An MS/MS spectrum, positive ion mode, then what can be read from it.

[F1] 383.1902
strong (25-100%): [89.060 [C4H9O2+],73.029 [C3H5O2+]]
weak (0-25%): [177.112,133.086 [C6H13O3+]]
Result: Ion formula probably C16H31O10+. It comes off at 8.6 min.
Ranked candidates for C16H30O10 [M+H]+: O=C(O)CCOCCOCCOCCOCCOCCOCCC(=O)O (0.11) | O=COCCOCCOCCOCCOCCOCCOCCOC=O (in silico) (0.05) | none of these (0.84)

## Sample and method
Source given for the study: environmental samples
Study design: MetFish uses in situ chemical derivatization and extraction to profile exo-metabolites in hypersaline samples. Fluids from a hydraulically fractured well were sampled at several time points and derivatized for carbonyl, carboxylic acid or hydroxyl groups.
Material: fracking fluid
Method: carboxylic derivatization
Data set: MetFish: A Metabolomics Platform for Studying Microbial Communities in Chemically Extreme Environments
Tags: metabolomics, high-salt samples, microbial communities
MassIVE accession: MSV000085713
